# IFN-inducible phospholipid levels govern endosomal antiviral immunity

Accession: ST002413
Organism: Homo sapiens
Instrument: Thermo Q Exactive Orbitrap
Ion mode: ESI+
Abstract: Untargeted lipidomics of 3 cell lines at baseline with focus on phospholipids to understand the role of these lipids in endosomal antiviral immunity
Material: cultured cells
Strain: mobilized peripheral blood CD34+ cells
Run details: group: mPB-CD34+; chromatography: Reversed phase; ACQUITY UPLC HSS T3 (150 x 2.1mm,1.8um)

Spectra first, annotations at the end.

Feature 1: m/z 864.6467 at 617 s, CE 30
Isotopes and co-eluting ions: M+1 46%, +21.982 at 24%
{"peak_list": [[86.0971,14,"C5H12N+"],[103.8752,5],[124.9653,5],[184.0734,100,"C5H15NO4P+"],[272.9962,5],[313.8068,5],[439.2238,5]]}
Feature 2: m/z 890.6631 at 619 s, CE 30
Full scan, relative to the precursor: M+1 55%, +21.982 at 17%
{"peak_list": [[71.0773,5],[76.0914,5],[86.0971,18,"C5H12N+"],[92.0753,9],[92.0803,6],[184.0732,100,"C5H15NO4P+"],[185.0771,6],[294.0564,6],[339.0932,9],[477.5231,6],[539.7881,8],[562.0701,6],[684.5154,6,"C42H71NO4P+"]]}
Feature 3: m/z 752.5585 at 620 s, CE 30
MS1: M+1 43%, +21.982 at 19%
{"peak_list": [[57.0347,8,"C3H5O+"],[59.0613,14],[67.0552,15,"C5H7+"],[69.0707,15,"C5H9+"],[79.0548,10,"C6H7+"],[81.0706,16,"C6H9+"],[83.0860,9,"C6H11+"],[88.1128,100,"C5H14N+"],[91.0545,10,"C7H7+"],[92.0784,23],[93.0703,17,"C7H9+"],[95.0858,16,"C7H11+"],[107.0860,10,"C8H11+"],[109.1018,14,"C8H13+"],[114.8923,8],[118.9900,9,"C3H4O3P+"],[119.0857,9,"C9H11+"],[141.9407,8],[247.8913,9],[361.2741,26],[392.2922,14],[479.3171,9],[583.5618,9]]}
Feature 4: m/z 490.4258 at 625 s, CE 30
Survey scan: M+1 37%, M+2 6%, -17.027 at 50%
{"peak_list": [[57.0708,11,"C4H9+"],[59.0613,14],[69.0705,11,"C5H9+"],[84.9229,10],[92.0772,17],[102.1281,24],[114.9239,12],[153.8473,14],[163.1675,13],[165.0899,12],[207.1020,100,"C12H15O3+"],[208.1045,20],[224.0494,13],[241.2421,12]]}
Feature 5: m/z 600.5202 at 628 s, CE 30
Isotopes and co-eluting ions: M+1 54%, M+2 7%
{"peak_list": [[57.0708,82,"C4H9+"],[59.0613,10],[61.9593,7],[67.0551,21,"C5H7+"],[69.0706,11,"C5H9+"],[71.0863,61,"C5H11+"],[81.0705,31,"C6H9+"],[83.0862,20,"C6H11+"],[85.1018,44,"C6H13+"],[92.0751,10],[92.0802,9],[95.0860,41,"C7H11+"],[109.1014,39,"C8H13+"],[123.1171,9,"C9H15+"],[127.1116,46,"C8H15O+"],[155.1429,15,"C10H19O+"],[183.1740,36],[205.1063,8],[375.9791,8],[383.3152,100],[384.3187,19],[411.3469,15],[439.3791,43,"C27H51O4+"],[440.3848,13]]}
Feature 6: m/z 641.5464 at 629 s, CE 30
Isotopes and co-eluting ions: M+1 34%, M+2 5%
{"peak_list": [[59.0613,100,"C2H7N2+"],[88.1125,6,"C5H14N+"],[92.0786,8],[97.9564,4],[102.1284,6,"C6H16N+"],[112.8947,5],[120.1036,5],[183.0799,5],[309.0263,4],[328.2859,5,"C19H38NO3+"],[397.4266,5]]}
Feature 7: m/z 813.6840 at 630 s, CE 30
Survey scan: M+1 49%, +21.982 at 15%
{"peak_list": [[86.0971,9,"C5H12N+"],[184.0733,100,"C5H15NO4P+"],[185.0769,6]]}
Feature 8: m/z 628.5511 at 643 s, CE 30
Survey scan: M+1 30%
{"peak_list": [[55.0551,7,"C4H7+"],[57.0708,70,"C4H9+"],[59.0612,13],[67.0550,12,"C5H7+"],[69.0706,8,"C5H9+"],[71.0864,64,"C5H11+"],[81.0706,33,"C6H9+"],[83.0861,23,"C6H11+"],[85.1020,42,"C6H13+"],[92.0759,10],[95.0861,64,"C7H11+"],[96.0895,6],[97.1020,6,"C7H13+"],[102.1280,8,"C6H16N+"],[109.1018,29,"C8H13+"],[115.0946,6],[127.1120,12,"C8H15O+"],[136.9402,7],[155.1430,28,"C10H19O+"],[183.1741,47,"C12H23O+"],[222.8111,6],[264.2688,9,"C18H34N+"],[301.8281,7],[368.7552,8],[371.7989,7],[383.3148,23],[384.3175,7],[411.3471,100],[412.3513,30],[431.8034,7],[439.3787,55],[440.3805,21],[467.4107,11,"C29H55O4+"],[468.4153,10],[488.5857,6]]}
Feature 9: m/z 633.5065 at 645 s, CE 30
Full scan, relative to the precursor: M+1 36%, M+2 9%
{"peak_list": [[50.9236,37],[57.0707,89,"C4H9+"],[59.0610,53],[71.0862,95,"C5H11+"],[71.9970,41],[85.1018,48,"C6H13+"],[89.0603,100],[95.0859,48,"C7H11+"],[97.1017,53,"C7H13+"],[97.8558,35],[102.1282,69],[133.0860,68],[633.5064,66,"C37H70NaO6+ (precursor)"]]}
Feature 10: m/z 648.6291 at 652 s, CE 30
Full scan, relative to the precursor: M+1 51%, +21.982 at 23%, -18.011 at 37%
{"peak_list": [[59.0613,6],[92.0767,4],[252.2686,12],[264.2685,100],[265.2714,24],[282.2794,15,"C18H36NO+"]]}
Feature 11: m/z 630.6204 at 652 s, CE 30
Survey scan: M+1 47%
{"peak_list": [[52.9675,4],[57.0708,15,"C4H9+"],[69.0708,7,"C5H9+"],[71.0864,11,"C5H11+"],[83.0864,4,"C6H11+"],[85.1018,6,"C6H13+"],[95.0859,8,"C7H11+"],[102.1281,13,"C6H16N+"],[107.9672,5],[109.1016,12,"C8H13+"],[121.1014,5,"C9H13+"],[127.1118,8,"C8H15O+"],[136.9398,7],[246.1861,5,"C16H24NO+"],[252.2685,9],[264.2685,100],[265.2727,22],[282.2790,10],[411.3476,8],[462.8246,5]]}
Feature 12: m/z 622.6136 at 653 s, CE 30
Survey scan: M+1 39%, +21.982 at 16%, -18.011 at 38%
{"peak_list": [[50.0533,7],[59.0612,24],[62.9822,7],[92.0751,16],[92.0803,15],[118.9783,8],[252.2693,14,"C17H34N+"],[264.2683,100],[265.2710,28],[282.2793,20],[362.9563,9]]}

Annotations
1 (864.6467): [M+H]+ of PC 42:5, C50H90NO8P (rule-based lipid annotation).
2 (890.6631): phosphatidylcholine; PC 44:6; C52H92NO8P; [M+H]+.
3 (752.5585): The ion is C43H79NO7P+.
4 (490.4258): The ion is C31H56NO3+.
5 (600.5202): Lipid: TG 32:0 (C35H66O6, [M+NH4]+).
6 (641.5464): The ion is C37H73N2O6+. Another ion of the same compound would help confirm this.
7 (813.6840): SM 42:2;O2, C47H93N2O6P, [M+H]+; sphingomyelin by its class-specific fragments.
8 (628.5511): Lipid: TG 34:0 (C37H70O6, [M+NH4]+).
9 (633.5065): Best ion formula, uncertain: C37H70NaO6+.
10 (648.6291): [M+H]+ of Cer 18:1;O2/24:1, C42H81NO3 (rule-based lipid annotation).
11 (630.6204): Lipid: Cer 18:1;O2/24:1 (C42H81NO3, [M+H-H2O]+).
12 (622.6136): Level 3: Cer 18:1;O2/22:0 | C40H79NO3 | [M+H]+.
